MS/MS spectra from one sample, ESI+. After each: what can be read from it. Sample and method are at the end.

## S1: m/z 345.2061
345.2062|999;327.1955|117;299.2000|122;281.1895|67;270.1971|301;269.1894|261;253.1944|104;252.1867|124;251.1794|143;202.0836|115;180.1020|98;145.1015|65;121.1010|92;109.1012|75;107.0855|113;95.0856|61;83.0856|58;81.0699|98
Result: Ion formula C21H29O4+; adduct and structure open. RT 4.1 min.
Peak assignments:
  345.2062 = precursor
  327.1955 = C21H27O3+ (loss of H2O)
  299.2000 = C20H27O2+ (loss of CH2O2)
  281.1895 = C20H25O+ (loss of CH2O2 + H2O)
  270.1971 = C19H26O+•
  269.1894 = C19H25O+ (loss of C2H4O3)
  253.1944 = C19H25+ (loss of C2H4O4)
  252.1867 = C19H24+•
  251.1794 = C19H23+ (loss of C2H6O4)
  145.1015 = C11H13+
  121.1010 = C9H13+
  109.1012 = C8H13+
  107.0855 = C8H11+
  95.0856 = C7H11+
  83.0856 = C6H11+
  81.0699 = C6H9+

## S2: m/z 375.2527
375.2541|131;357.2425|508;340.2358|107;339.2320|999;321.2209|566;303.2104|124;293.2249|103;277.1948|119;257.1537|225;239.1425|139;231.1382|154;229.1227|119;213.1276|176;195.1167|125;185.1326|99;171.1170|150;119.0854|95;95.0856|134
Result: Ion formula C23H35O4+; adduct and structure open. RT 4.3 min.
Peak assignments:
  375.2541 = precursor
  357.2425 = C23H33O3+ (loss of H2O)
  339.2320 = C23H31O2+ (loss of 2 H2O)
  321.2209 = C23H29O+ (loss of 3 H2O)
  303.2104 = C23H27+ (loss of H8O4)
  277.1948 = C21H25+ (loss of C2H10O4)
  257.1537 = C17H21O2+
  231.1382 = C15H19O2+
  229.1227 = C15H17O2+
  213.1276 = C15H17O+
  195.1167 = C15H15+
  185.1326 = C14H17+
  171.1170 = C13H15+
  119.0854 = C9H11+
  95.0856 = C7H11+

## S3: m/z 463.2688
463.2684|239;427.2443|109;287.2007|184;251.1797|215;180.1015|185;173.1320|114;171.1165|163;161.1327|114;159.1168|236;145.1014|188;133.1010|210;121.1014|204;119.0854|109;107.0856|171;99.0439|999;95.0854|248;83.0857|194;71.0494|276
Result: Ion formula C26H39O7+; adduct and structure open. RT 4.1 min.
Peak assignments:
  463.2684 = precursor
  287.2007 = C19H27O2+
  251.1797 = C19H23+
  173.1320 = C13H17+
  171.1165 = C13H15+
  161.1327 = C12H17+
  159.1168 = C12H15+
  145.1014 = C11H13+
  133.1010 = C10H13+
  121.1014 = C9H13+
  119.0854 = C9H11+
  107.0856 = C8H11+
  99.0439 = C5H7O2+
  95.0854 = C7H11+
  83.0857 = C6H11+
  71.0494 = C4H7O+

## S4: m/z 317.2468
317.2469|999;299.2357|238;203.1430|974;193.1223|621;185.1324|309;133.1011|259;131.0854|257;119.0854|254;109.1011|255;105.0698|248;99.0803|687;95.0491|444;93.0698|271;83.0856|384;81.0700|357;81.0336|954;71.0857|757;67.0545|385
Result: Ion formula C21H33O2+; adduct and structure open. RT 4.1 min.
Peak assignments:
  317.2469 = precursor
  299.2357 = C21H31O+ (loss of H2O)
  203.1430 = C14H19O+
  193.1223 = C12H17O2+
  185.1324 = C14H17+
  133.1011 = C10H13+
  131.0854 = C10H11+
  119.0854 = C9H11+
  109.1011 = C8H13+
  105.0698 = C8H9+
  99.0803 = C6H11O+
  95.0491 = C6H7O+
  93.0698 = C7H9+
  83.0856 = C6H11+
  81.0700 = C6H9+
  81.0336 = C5H5O+
  71.0857 = C5H11+
  67.0545 = C5H7+

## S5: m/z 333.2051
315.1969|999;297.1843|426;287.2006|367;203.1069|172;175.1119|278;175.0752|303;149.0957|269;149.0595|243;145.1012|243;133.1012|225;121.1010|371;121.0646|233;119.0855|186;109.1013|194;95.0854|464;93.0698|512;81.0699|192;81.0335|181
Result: C20H29O4+; most likely C20H28O4 as [M+H]+. No structure assigned. RT 4.2 min.
Chance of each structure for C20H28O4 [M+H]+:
  0.22 CC1CCC2(CO)C(C(=O)O)=CCCC2C1(C)CCc1ccoc1
  0.05 CC1CC(O)C2(C)C(C(=O)O)=CCCC2C1(C)CCc1ccoc1
  0.73 not listed
Peak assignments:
  315.1969 = C20H27O3+ (loss of H2O)
  297.1843 = C20H25O2+ (loss of 2 H2O)
  287.2006 = C19H27O2+ (loss of CH2O2)
  203.1069 = C13H15O2+
  175.1119 = C12H15O+
  175.0752 = C11H11O2+
  149.0957 = C10H13O+
  149.0595 = C9H9O2+
  145.1012 = C11H13+
  133.1012 = C10H13+
  121.1010 = C9H13+
  121.0646 = C8H9O+
  119.0855 = C9H11+
  109.1013 = C8H13+
  95.0854 = C7H11+
  93.0698 = C7H9+
  81.0699 = C6H9+
  81.0335 = C5H5O+

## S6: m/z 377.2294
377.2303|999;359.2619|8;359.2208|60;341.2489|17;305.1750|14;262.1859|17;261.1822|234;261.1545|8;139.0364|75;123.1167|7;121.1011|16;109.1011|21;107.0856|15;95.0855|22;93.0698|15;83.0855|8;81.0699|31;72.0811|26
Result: C20H34NaO5+; most likely C20H34O5 as [M+Na]+. No structure assigned. RT 4.2 min.
Peak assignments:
  377.2303 = precursor
  359.2208 = C20H32NaO4+ (loss of H2O)
  261.1822 = C15H26NaO2+
  139.0364 = C5H8NaO3+
  121.1011 = C9H13+
  109.1011 = C8H13+
  107.0856 = C8H11+
  95.0855 = C7H11+
  93.0698 = C7H9+
  81.0699 = C6H9+

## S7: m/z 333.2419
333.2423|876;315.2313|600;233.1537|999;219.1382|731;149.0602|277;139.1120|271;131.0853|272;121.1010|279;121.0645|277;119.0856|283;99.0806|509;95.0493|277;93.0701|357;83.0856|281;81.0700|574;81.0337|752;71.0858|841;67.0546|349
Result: Ion formula C21H33O3+; adduct and structure open. RT 4.3 min.
Peak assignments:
  333.2423 = precursor
  315.2313 = C21H31O2+ (loss of H2O)
  233.1537 = C15H21O2+
  219.1382 = C14H19O2+
  149.0602 = C9H9O2+
  139.1120 = C9H15O+
  131.0853 = C10H11+
  121.1010 = C9H13+
  121.0645 = C8H9O+
  119.0856 = C9H11+
  99.0806 = C6H11O+
  95.0493 = C6H7O+
  93.0701 = C7H9+
  83.0856 = C6H11+
  81.0700 = C6H9+
  81.0337 = C5H5O+
  71.0858 = C5H11+
  67.0546 = C5H7+

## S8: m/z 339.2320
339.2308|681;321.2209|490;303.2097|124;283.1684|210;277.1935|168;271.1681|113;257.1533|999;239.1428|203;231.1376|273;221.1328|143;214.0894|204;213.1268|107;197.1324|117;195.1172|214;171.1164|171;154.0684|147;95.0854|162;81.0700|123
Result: Ion formula probably C23H31O2+. May be an in-source fragment of S2. RT 4.3 min.
Peak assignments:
  339.2308 = precursor
  321.2209 = C23H29O+ (loss of H2O)
  303.2097 = C23H27+ (loss of 2 H2O)
  283.1684 = C19H23O2+ (loss of C4H8)
  271.1681 = C18H23O2+ (loss of C5H8)
  257.1533 = C17H21O2+ (loss of C6H10)
  239.1428 = C17H19O+
  231.1376 = C15H19O2+
  221.1328 = C17H17+
  213.1268 = C15H17O+
  197.1324 = C15H17+
  195.1172 = C15H15+
  171.1164 = C13H15+
  95.0854 = C7H11+
  81.0700 = C6H9+

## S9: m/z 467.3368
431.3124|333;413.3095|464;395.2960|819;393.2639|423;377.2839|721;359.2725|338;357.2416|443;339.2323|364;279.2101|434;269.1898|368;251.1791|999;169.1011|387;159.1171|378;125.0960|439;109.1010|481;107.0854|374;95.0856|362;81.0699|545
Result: Ion formula C27H47O6+; adduct and structure open. RT 4.2 min.
Peak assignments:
  395.2960 = C27H39O2+ (loss of H8O4)
  393.2639 = C23H37O5+ (loss of C4H10O)
  377.2839 = C27H37O+ (loss of H10O5)
  251.1791 = C19H23+
  169.1011 = C13H13+
  159.1171 = C12H15+
  125.0960 = C8H13O+
  109.1010 = C8H13+
  107.0854 = C8H11+
  95.0856 = C7H11+
  81.0699 = C6H9+

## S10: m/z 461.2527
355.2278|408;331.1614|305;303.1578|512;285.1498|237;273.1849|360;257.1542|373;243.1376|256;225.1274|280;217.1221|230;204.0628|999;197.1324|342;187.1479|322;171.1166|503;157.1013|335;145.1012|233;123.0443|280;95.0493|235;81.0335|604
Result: C26H37O7+; most likely C26H36O7 as [M+H]+. No structure assigned. RT 4.2 min.
Peak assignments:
  355.2278 = C23H31O3+
  303.1578 = C18H23O4+
  285.1498 = C18H21O3+
  273.1849 = C18H25O2+
  257.1542 = C17H21O2+
  243.1376 = C16H19O2+
  225.1274 = C16H17O+
  217.1221 = C14H17O2+
  197.1324 = C15H17+
  187.1479 = C14H19+
  171.1166 = C13H15+
  157.1013 = C12H13+
  145.1012 = C11H13+
  123.0443 = C7H7O2+
  95.0493 = C6H7O+
  81.0335 = C5H5O+

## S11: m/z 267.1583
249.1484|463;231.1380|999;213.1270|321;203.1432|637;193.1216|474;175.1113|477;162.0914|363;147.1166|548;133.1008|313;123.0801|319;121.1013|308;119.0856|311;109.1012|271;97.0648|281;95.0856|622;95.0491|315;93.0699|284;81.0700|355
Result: Ion formula C15H23O4+; adduct and structure open. RT 4.1 min.
Peak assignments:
  249.1484 = C15H21O3+ (loss of H2O)
  231.1380 = C15H19O2+ (loss of 2 H2O)
  213.1270 = C15H17O+ (loss of 3 H2O)
  203.1432 = C14H19O+ (loss of CH2O2 + H2O)
  193.1216 = C12H17O2+ (loss of C3H6O2)
  175.1113 = C12H15O+ (loss of C3H8O3)
  147.1166 = C11H15+
  133.1008 = C10H13+
  123.0801 = C8H11O+
  121.1013 = C9H13+
  119.0856 = C9H11+
  109.1012 = C8H13+
  97.0648 = C6H9O+
  95.0856 = C7H11+
  95.0491 = C6H7O+
  93.0699 = C7H9+
  81.0700 = C6H9+

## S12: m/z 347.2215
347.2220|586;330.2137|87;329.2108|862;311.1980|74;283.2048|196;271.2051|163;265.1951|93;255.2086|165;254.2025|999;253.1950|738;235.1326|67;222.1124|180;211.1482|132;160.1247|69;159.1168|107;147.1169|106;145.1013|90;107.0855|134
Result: Ion formula C21H31O4+; adduct and structure open. Class: Steroids and steroid derivatives. RT 4.0 min.
Peak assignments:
  347.2220 = precursor
  329.2108 = C21H29O3+ (loss of H2O)
  283.2048 = C20H27O+ (loss of CH2O2 + H2O)
  271.2051 = C19H27O+ (loss of C2H4O3)
  265.1951 = C20H25+ (loss of CH6O4)
  254.2025 = C19H26+•
  253.1950 = C19H25+ (loss of C2H6O4)
  235.1326 = C14H19O3+
  211.1482 = C16H19+
  159.1168 = C12H15+
  147.1169 = C11H15+
  145.1013 = C11H13+
  107.0855 = C8H11+

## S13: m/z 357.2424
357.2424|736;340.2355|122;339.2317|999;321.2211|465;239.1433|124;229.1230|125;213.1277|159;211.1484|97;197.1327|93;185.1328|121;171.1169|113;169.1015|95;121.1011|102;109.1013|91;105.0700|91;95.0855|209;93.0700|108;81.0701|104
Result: Ion formula C23H33O3+; adduct and structure open. RT 4.3 min.
Peak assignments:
  357.2424 = precursor
  339.2317 = C23H31O2+ (loss of H2O)
  321.2211 = C23H29O+ (loss of 2 H2O)
  239.1433 = C17H19O+
  229.1230 = C15H17O2+
  213.1277 = C15H17O+
  211.1484 = C16H19+
  197.1327 = C15H17+
  185.1328 = C14H17+
  171.1169 = C13H15+
  169.1015 = C13H13+
  121.1011 = C9H13+
  109.1013 = C8H13+
  105.0700 = C8H9+
  95.0855 = C7H11+
  93.0700 = C7H9+
  81.0701 = C6H9+

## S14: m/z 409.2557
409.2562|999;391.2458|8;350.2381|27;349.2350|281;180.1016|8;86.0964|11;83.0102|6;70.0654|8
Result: C21H38NaO6+; most likely C21H38O6 as [M+Na]+. No structure assigned. Class: Fatty Acyls. RT 4.0 min.
Chance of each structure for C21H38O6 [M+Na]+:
  0.11 CCCCCC1OC(C(CCCCCCCC(=O)OC)OC(C)=O)CC1O
  0.06 8-acetyloxy-2,2,14,14-tetramethylpentadecanedioic acid, CC(=O)OC(CCCCCC(C)(C)C(=O)O)CCCCCC(C)(C)C(=O)O
  0.83 not listed
Peak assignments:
  409.2562 = precursor
  349.2350 = C19H34NaO4+ (loss of C2H4O2)

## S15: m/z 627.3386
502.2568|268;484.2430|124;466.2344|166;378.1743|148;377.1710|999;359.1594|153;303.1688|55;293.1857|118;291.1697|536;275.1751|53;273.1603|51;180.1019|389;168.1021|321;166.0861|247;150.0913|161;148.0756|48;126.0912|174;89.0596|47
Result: C33H47N4O8+; most likely C33H46N4O8 as [M+H]+. No structure assigned. RT 4.2 min.
Peak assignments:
  484.2430 = C26H34N3O6+
  466.2344 = C26H32N3O5+
  377.1710 = C19H25N2O6+
  359.1594 = C19H23N2O5+
  293.1857 = C16H25N2O3+
  291.1697 = C16H23N2O3+
  275.1751 = C16H23N2O2+
  273.1603 = C16H21N2O2+
  180.1019 = C10H14NO2+
  168.1021 = C9H14NO2+
  166.0861 = C9H12NO2+
  150.0913 = C9H12NO+
  148.0756 = C9H10NO+
  126.0912 = C7H12NO+

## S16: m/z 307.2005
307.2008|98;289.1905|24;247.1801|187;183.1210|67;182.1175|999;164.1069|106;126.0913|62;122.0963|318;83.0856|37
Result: Ion formula probably C17H27N2O3+. RT 4.1 min.
Peak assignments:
  307.2008 = precursor
  247.1801 = C15H23N2O+ (loss of C2H4O2)
  182.1175 = C10H16NO2+
  164.1069 = C10H14NO+
  126.0913 = C7H12NO+
  122.0963 = C8H12N+

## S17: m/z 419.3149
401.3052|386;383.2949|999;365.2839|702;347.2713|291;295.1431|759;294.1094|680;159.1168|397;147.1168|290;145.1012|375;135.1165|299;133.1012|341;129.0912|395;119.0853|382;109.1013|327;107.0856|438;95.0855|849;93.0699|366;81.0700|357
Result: Ion formula C26H43O4+; adduct and structure open. Class: Steroids and steroid derivatives. RT 4.2 min.
Peak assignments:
  401.3052 = C26H41O3+ (loss of H2O)
  383.2949 = C26H39O2+ (loss of 2 H2O)
  365.2839 = C26H37O+ (loss of 3 H2O)
  159.1168 = C12H15+
  147.1168 = C11H15+
  145.1012 = C11H13+
  135.1165 = C10H15+
  133.1012 = C10H13+
  129.0912 = C7H13O2+
  119.0853 = C9H11+
  109.1013 = C8H13+
  107.0856 = C8H11+
  95.0855 = C7H11+
  93.0699 = C7H9+
  81.0700 = C6H9+

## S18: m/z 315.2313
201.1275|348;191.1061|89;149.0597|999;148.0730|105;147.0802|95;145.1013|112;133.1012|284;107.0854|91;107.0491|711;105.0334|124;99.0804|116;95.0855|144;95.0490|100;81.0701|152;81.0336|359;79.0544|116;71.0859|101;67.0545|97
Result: Ion formula C21H31O2+; adduct and structure open. RT 4.0 min.
Peak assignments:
  201.1275 = C14H17O+
  191.1061 = C12H15O2+
  149.0597 = C9H9O2+
  147.0802 = C10H11O+
  145.1013 = C11H13+
  133.1012 = C10H13+
  107.0854 = C8H11+
  107.0491 = C7H7O+
  105.0334 = C7H5O+
  99.0804 = C6H11O+
  95.0855 = C7H11+
  95.0490 = C6H7O+
  81.0701 = C6H9+
  81.0336 = C5H5O+
  79.0544 = C6H7+
  71.0859 = C5H11+
  67.0545 = C5H7+

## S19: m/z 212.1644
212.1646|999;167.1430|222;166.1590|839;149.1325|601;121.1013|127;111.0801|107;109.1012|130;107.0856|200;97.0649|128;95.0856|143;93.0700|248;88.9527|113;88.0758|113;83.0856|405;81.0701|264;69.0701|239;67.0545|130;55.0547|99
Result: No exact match. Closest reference: Dodecanedioic acid, O=C(O)CCCCCCCCCCC(=O)O ([M+H-H2O]+ 213.1485), shifted by -0.9840 (+HN -O). Ion formula C12H22NO2+. The formula is firmer than the structure. RT 4.0 min.
Peak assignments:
  212.1646 = precursor
  167.1430 = C11H19O+ (loss of CH3NO)
  166.1590 = C11H20N+ (loss of CH2O2)
  149.1325 = C11H17+ (loss of CH5NO2)
  121.1013 = C9H13+ (loss of C3H9NO2)
  111.0801 = C7H11O+
  109.1012 = C8H13+
  107.0856 = C8H11+
  97.0649 = C6H9O+
  95.0856 = C7H11+
  93.0700 = C7H9+
  88.0758 = C4H10NO+
  83.0856 = C6H11+
  81.0701 = C6H9+
  69.0701 = C5H9+
  67.0545 = C5H7+
  55.0547 = C4H7+

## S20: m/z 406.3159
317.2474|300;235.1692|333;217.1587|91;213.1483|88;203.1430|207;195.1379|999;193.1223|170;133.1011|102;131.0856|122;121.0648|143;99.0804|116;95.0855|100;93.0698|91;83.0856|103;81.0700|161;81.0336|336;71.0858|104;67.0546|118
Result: C21H44NO6+; most likely C21H40O6 as [M+NH4]+. No structure assigned. RT 4.1 min.
Peak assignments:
  317.2474 = C21H33O2+ (loss of H11NO4)
  217.1587 = C15H21O+
  213.1483 = C12H21O3+
  203.1430 = C14H19O+
  195.1379 = C12H19O2+
  193.1223 = C12H17O2+
  133.1011 = C10H13+
  131.0856 = C10H11+
  121.0648 = C8H9O+
  99.0804 = C6H11O+
  95.0855 = C7H11+
  93.0698 = C7H9+
  83.0856 = C6H11+
  81.0700 = C6H9+
  81.0336 = C5H5O+
  71.0858 = C5H11+
  67.0546 = C5H7+

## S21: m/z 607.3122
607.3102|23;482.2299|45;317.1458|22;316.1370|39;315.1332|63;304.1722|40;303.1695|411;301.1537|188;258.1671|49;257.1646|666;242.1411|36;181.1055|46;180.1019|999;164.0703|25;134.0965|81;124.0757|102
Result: C33H43N4O7+; most likely C33H42N4O7 as [M+H]+. No structure assigned. RT 4.0 min.
Peak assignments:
  607.3102 = precursor
  315.1332 = C17H19N2O4+
  303.1695 = C17H23N2O3+
  301.1537 = C17H21N2O3+
  257.1646 = C16H21N2O+
  180.1019 = C10H14NO2+
  134.0965 = C9H12N+
  124.0757 = C7H10NO+

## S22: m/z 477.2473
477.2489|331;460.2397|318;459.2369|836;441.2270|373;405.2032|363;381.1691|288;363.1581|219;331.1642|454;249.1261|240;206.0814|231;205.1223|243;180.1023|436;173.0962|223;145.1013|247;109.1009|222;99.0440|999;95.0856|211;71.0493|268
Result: Ion formula C26H37O8+; adduct and structure open. This ion alone may not settle the call. RT 4.1 min.
Peak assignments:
  477.2489 = precursor
  459.2369 = C26H35O7+ (loss of H2O)
  441.2270 = C26H33O6+ (loss of 2 H2O)
  381.1691 = C23H25O5+ (loss of C3H12O3)
  363.1581 = C23H23O4+
  205.1223 = C13H17O2+
  173.0962 = C12H13O+
  145.1013 = C11H13+
  109.1009 = C8H13+
  99.0440 = C5H7O2+
  95.0856 = C7H11+
  71.0493 = C4H7O+

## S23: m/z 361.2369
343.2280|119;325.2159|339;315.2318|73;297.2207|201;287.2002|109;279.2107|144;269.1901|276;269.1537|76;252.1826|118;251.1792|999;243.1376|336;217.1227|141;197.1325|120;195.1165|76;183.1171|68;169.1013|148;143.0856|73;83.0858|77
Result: Ion formula C22H33O4+; adduct and structure open. RT 4.2 min.
Peak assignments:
  343.2280 = C22H31O3+ (loss of H2O)
  325.2159 = C22H29O2+ (loss of 2 H2O)
  315.2318 = C21H31O2+ (loss of CH2O2)
  297.2207 = C21H29O+ (loss of CH2O2 + H2O)
  287.2002 = C19H27O2+ (loss of C3H6O2)
  279.2107 = C21H27+ (loss of CH6O4)
  269.1901 = C19H25O+ (loss of C3H8O3)
  251.1792 = C19H23+
  243.1376 = C16H19O2+
  217.1227 = C14H17O2+
  197.1325 = C15H17+
  195.1165 = C15H15+
  183.1171 = C14H15+
  169.1013 = C13H13+
  143.0856 = C11H11+
  83.0858 = C6H11+

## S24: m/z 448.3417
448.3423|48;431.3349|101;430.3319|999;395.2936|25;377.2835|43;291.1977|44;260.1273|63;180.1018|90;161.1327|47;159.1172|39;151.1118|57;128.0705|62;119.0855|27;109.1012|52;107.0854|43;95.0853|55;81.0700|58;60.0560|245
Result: Ion formula C27H46NO4+; adduct and structure open. RT 4.1 min.
Peak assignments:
  448.3423 = precursor
  430.3319 = C27H44NO3+ (loss of H2O)
  377.2835 = C27H37O+ (loss of H9NO3)
  180.1018 = C10H14NO2+
  161.1327 = C12H17+
  151.1118 = C10H15O+
  128.0705 = C6H10NO2+
  109.1012 = C8H13+
  107.0854 = C8H11+
  95.0853 = C7H11+
  81.0700 = C6H9+

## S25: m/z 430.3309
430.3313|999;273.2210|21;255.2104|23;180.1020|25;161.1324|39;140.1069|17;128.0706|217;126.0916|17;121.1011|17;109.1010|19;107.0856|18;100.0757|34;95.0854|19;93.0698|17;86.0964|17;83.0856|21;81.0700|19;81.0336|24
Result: Ion formula C27H44NO3+; adduct and structure open. RT 4.0 min.
Peak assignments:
  430.3313 = precursor
  273.2210 = C19H29O+
  255.2104 = C19H27+
  180.1020 = C10H14NO2+
  161.1324 = C12H17+
  140.1069 = C8H14NO+
  128.0706 = C6H10NO2+
  126.0916 = C7H12NO+
  121.1011 = C9H13+
  109.1010 = C8H13+
  107.0856 = C8H11+
  100.0757 = C5H10NO+
  95.0854 = C7H11+
  93.0698 = C7H9+
  86.0964 = C5H12N+
  83.0856 = C6H11+
  81.0700 = C6H9+
  81.0336 = C5H5O+

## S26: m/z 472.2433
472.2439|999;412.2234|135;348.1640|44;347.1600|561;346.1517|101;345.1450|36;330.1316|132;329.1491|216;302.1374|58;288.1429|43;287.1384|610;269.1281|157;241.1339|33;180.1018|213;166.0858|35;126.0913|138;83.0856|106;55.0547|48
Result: C25H34N3O6+; most likely C25H33N3O6 as [M+H]+. No structure assigned. Class: Tetrapyrroles and derivatives. RT 4.1 min.
Peak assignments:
  472.2439 = precursor
  412.2234 = C23H30N3O4+ (loss of C2H4O2)
  347.1600 = C18H23N2O5+
  346.1517 = C18H22N2O5+•
  345.1450 = C18H21N2O5+
  329.1491 = C18H21N2O4+
  302.1374 = C17H20NO4+
  287.1384 = C16H19N2O3+
  269.1281 = C16H17N2O2+
  241.1339 = C15H17N2O+
  180.1018 = C10H14NO2+
  166.0858 = C9H12NO2+
  126.0913 = C7H12NO+
  83.0856 = C6H11+
  55.0547 = C4H7+

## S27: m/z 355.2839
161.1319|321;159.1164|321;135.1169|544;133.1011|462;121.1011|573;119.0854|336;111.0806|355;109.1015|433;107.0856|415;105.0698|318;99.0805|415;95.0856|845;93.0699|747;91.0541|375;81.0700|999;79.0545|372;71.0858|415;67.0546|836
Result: C21H39O4+; most likely C21H38O4 as [M+H]+. No structure assigned. RT 4.0 min.
Peak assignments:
  161.1319 = C12H17+
  159.1164 = C12H15+
  135.1169 = C10H15+
  133.1011 = C10H13+
  121.1011 = C9H13+
  119.0854 = C9H11+
  111.0806 = C7H11O+
  109.1015 = C8H13+
  107.0856 = C8H11+
  105.0698 = C8H9+
  99.0805 = C6H11O+
  95.0856 = C7H11+
  93.0699 = C7H9+
  91.0541 = C7H7+
  81.0700 = C6H9+
  79.0545 = C6H7+
  71.0858 = C5H11+
  67.0546 = C5H7+

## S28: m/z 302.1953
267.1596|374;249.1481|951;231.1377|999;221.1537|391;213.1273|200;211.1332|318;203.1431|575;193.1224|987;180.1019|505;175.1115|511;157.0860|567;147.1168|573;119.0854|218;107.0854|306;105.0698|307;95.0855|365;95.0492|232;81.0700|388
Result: C15H28NO5+; most likely C15H24O5 as [M+NH4]+. No structure assigned. RT 4.1 min.
Peak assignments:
  267.1596 = C15H23O4+ (loss of H2O + NH3)
  249.1481 = C15H21O3+ (loss of 2 H2O + NH3)
  231.1377 = C15H19O2+ (loss of H9NO3)
  221.1537 = C14H21O2+ (loss of CH7NO3)
  213.1273 = C15H17O+ (loss of H11NO4)
  211.1332 = C12H19O3+ (loss of C3H9NO2)
  203.1431 = C14H19O+ (loss of CH9NO4)
  193.1224 = C12H17O2+
  175.1115 = C12H15O+
  157.0860 = C8H13O3+
  147.1168 = C11H15+
  119.0854 = C9H11+
  107.0854 = C8H11+
  105.0698 = C8H9+
  95.0855 = C7H11+
  95.0492 = C6H7O+
  81.0700 = C6H9+

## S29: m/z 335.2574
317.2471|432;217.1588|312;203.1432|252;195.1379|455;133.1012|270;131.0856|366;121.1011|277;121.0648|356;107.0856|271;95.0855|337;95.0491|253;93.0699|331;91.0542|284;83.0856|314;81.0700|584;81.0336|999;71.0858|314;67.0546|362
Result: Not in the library, but it fragments like 14-(hydroxymethyl)-5,9-dimethyltetracyclo[11.2.1.0,.0,]hexadecan-5-ol (CC1(O)CCCC2(C)C1CCC13CC(CO)C(CCC12)C3) offset by +42.0106 = +C2H2O. Ion C21H35O3+, neutral C21H34O3. The formula is firmer than the structure. RT 4.1 min.
Peak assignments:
  203.1432 = C14H19O+
  133.1012 = C10H13+
  131.0856 = C10H11+
  121.1011 = C9H13+
  121.0648 = C8H9O+
  107.0856 = C8H11+
  95.0855 = C7H11+
  95.0491 = C6H7O+
  93.0699 = C7H9+
  91.0542 = C7H7+
  83.0856 = C6H11+
  81.0700 = C6H9+
  81.0336 = C5H5O+
  71.0858 = C5H11+
  67.0546 = C5H7+

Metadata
Sample origin: Homo sapiens
Mass spectrometer: Q Exactive
This injection: material: stool; treatment: stored dry (no buffer); method: C18 RP UHPLC positive, Q Exactive
Project: Neurogerm Core buffer-stored samples.
Keywords: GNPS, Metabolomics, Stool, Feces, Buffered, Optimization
